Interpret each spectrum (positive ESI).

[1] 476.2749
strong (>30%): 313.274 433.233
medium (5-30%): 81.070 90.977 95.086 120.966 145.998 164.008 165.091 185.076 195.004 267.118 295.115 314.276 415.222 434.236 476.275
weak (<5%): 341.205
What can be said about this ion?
Level 3: C21H44NO7P | [M+Na]+ | LPE 16:0 or isomer. The spectrum gives chain length, not branching or attachment site. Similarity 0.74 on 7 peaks. RT = 5.2 min.
Peaks: 95.086: C7H11+ | 145.998: C2H6NNaO3P+ | 164.008: C2H8NNaO4P+ | 195.004: C3H9NaO6P+ | 313.274: C19H37O3+ | 415.222: C19H37NaO6P+ (loss of C2H7NO) | 433.233: C19H39NaO7P+ (loss of C2H5N) | 476.275: C21H44NNaO7P+ (precursor)

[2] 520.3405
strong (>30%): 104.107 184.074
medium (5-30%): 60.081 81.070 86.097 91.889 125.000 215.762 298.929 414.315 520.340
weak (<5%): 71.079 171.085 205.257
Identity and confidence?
LPC 18:2, C26H50NO7P, [M+H]+; lysophosphatidylcholine by its class-specific fragments. RT = 5.2 min.
Peaks: 60.081: C3H10N+ | 81.070: C6H9+ | 86.097: C5H12N+ | 104.107: C5H14NO+ | 125.000: C2H6O4P+ | 184.074: C5H15NO4P+ | 414.315: C23H45NO3P+ | 520.340: C26H51NO7P+ (precursor)

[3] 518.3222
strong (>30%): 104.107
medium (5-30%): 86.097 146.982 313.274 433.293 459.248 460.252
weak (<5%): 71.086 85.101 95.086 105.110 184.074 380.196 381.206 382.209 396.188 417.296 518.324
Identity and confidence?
C24H50NO7P, seen as [M+Na]+: LPC 16:0. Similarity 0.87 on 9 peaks. RT = 5.3 min.
Peaks: 71.086: C5H11+ | 86.097: C5H12N+ | 95.086: C7H11+ | 104.107: C5H14NO+ | 146.982: C2H5NaO4P+ | 313.274: C19H37O3+ | 459.248: C21H41NaO7P+ (loss of C3H9N) | 518.324: C24H50NNaO7P+ (precursor)

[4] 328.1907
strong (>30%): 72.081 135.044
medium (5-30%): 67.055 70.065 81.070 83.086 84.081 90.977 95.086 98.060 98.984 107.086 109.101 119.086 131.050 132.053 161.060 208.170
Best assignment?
Composition C20H26NO3+; not identified further. RT = 5.3 min.
Peaks: 67.055: C5H7+ | 70.065: C4H8N+ | 72.081: C4H10N+ | 81.070: C6H9+ | 83.086: C6H11+ | 84.081: C5H10N+ | 95.086: C7H11+ | 98.060: C5H8NO+ | 107.086: C8H11+ | 109.101: C8H13+ | 119.086: C9H11+ | 131.050: C9H7O+ | 135.044: C8H7O2+ | 161.060: C10H9O2+ | 208.170: C13H22NO+

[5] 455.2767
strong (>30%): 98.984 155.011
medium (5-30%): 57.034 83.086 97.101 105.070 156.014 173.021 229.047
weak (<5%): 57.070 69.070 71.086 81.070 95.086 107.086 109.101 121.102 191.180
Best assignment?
Composition C21H44O8P+; not identified further. Likely class: Glycerophospholipids. RT = 5.5 min.
Peaks: 57.034: C3H5O+ | 69.070: C5H9+ | 71.086: C5H11+ | 83.086: C6H11+ | 97.101: C7H13+ | 98.984: H4O4P+ | 105.070: C8H9+ | 155.011: C3H8O5P+ | 173.021: C3H10O6P+ | 229.047: C6H14O7P+

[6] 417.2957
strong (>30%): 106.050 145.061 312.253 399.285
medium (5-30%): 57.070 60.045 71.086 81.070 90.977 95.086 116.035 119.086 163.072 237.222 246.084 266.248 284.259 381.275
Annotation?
C21H41N2O6+; most likely C21H40N2O6 as [M+H]+. No structure assigned. RT = 5.2 min.
Peaks: 57.070: C4H9+ | 60.045: C2H6NO+ | 71.086: C5H11+ | 81.070: C6H9+ | 95.086: C7H11+ | 106.050: C3H8NO3+ | 116.035: C4H6NO3+ | 119.086: C9H11+ | 145.061: C5H9N2O3+ | 163.072: C5H11N2O4+ | 237.222: C16H29O+ | 266.248: C17H32NO+ | 284.259: C17H34NO2+ | 312.253: C18H34NO3+ | 381.275: C21H37N2O4+ (loss of 2 H2O) | 399.285: C21H39N2O5+ (loss of H2O)
Ranked candidates for C21H40N2O6 [M+H]+: 0.15 CCCCCCCCCCCCCC(O)CC(=O)NCC(=O)NC(CO)C(=O)O (in silico) | 0.06 CC(C)CCCCCCCCCCC(O)CC(=O)NCC(=O)NC(CO)C(=O)O (in silico) | 0.79 other

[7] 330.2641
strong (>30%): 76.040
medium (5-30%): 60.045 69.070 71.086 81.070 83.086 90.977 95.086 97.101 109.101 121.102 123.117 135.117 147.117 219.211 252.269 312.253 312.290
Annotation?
Level 3: C18H35NO4 | [M+H]+ | 3-hydroxyhexadecanoyl glycine or isomer | CCCCCCCCCCCCCC(O)CC(=O)NCC(=O)O Chain isomers are possible. RT = 5.5 min.
Peaks: 69.070: C5H9+ | 71.086: C5H11+ | 76.040: C2H6NO2+ | 81.070: C6H9+ | 83.086: C6H11+ | 95.086: C7H11+ | 97.101: C7H13+ | 109.101: C8H13+ | 121.102: C9H13+ | 123.117: C9H15+ | 135.117: C10H15+ | 219.211: C16H27+ | 312.253: C18H34NO3+ (loss of H2O)

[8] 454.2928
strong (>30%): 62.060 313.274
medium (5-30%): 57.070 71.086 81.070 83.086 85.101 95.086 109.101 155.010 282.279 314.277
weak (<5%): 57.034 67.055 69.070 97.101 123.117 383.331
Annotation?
Level 3: LPE 16:0 | C21H44NO7P | [M+H]+. RT = 5.2 min.
Peaks: 57.070: C4H9+ | 62.060: C2H8NO+ | 71.086: C5H11+ | 81.070: C6H9+ | 83.086: C6H11+ | 85.101: C6H13+ | 95.086: C7H11+ | 109.101: C8H13+ | 155.010: C3H8O5P+ | 282.279: C18H36NO+ | 313.274: C19H37O3+

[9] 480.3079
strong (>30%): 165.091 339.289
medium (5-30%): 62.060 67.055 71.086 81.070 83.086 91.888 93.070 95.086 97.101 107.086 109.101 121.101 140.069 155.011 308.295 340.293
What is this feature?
Level 3: LPE 18:1 | C23H46NO7P | [M+H]+. RT = 5.4 min.
Peaks: 62.060: C2H8NO+ | 67.055: C5H7+ | 71.086: C5H11+ | 81.070: C6H9+ | 83.086: C6H11+ | 93.070: C7H9+ | 95.086: C7H11+ | 97.101: C7H13+ | 107.086: C8H11+ | 109.101: C8H13+ | 121.101: C9H13+ | 155.011: C3H8O5P+ | 165.091: C10H13O2+ | 308.295: C20H38NO+ | 339.289: C21H39O3+

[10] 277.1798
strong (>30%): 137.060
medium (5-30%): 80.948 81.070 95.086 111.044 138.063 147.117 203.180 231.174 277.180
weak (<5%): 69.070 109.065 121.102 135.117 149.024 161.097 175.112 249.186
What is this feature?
Composition C17H25O3+; not identified further. RT = 5.3 min.
Peaks: 69.070: C5H9+ | 81.070: C6H9+ | 95.086: C7H11+ | 111.044: C6H7O2+ | 121.102: C9H13+ | 137.060: C8H9O2+ | 147.117: C11H15+ | 149.024: C8H5O3+ | 161.097: C11H13O+ | 175.112: C12H15O+ | 203.180: C15H23+ (loss of C2H2O3) | 231.174: C16H23O+ (loss of CH2O2) | 249.186: C16H25O2+ (loss of CO) | 277.180: C17H25O3+ (precursor)

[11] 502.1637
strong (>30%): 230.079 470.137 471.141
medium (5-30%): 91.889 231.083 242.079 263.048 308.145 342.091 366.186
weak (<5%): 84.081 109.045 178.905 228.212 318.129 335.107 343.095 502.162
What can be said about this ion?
Not annotated. RT = 5.1 min

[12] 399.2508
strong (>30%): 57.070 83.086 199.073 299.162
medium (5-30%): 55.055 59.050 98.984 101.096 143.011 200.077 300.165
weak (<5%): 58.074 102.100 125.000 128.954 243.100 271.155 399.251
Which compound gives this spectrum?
Best structure, with high confidence: Tri(butoxyethyl)phosphate, CCCCOCCOP(=O)(OCCOCCCC)OCCOCCCC (C18H39O7P, [M+H]+). RT = 5.6 min.
Peaks: 55.055: C4H7+ | 57.070: C4H9+ | 59.050: C3H7O+ | 83.086: C6H11+ | 98.984: H4O4P+ | 101.096: C6H13O+ | 125.000: C2H6O4P+ | 143.011: C2H8O5P+ | 199.073: C6H16O5P+ | 243.100: C8H20O6P+ | 299.162: C12H28O6P+ | 399.251: C18H40O7P+ (precursor)
Ranked candidates for C18H39O7P [M+H]+: 0.96 Tri(butoxyethyl)phosphate, CCCCOCCOP(=O)(OCCOCCCC)OCCOCCCC | 0.04 other
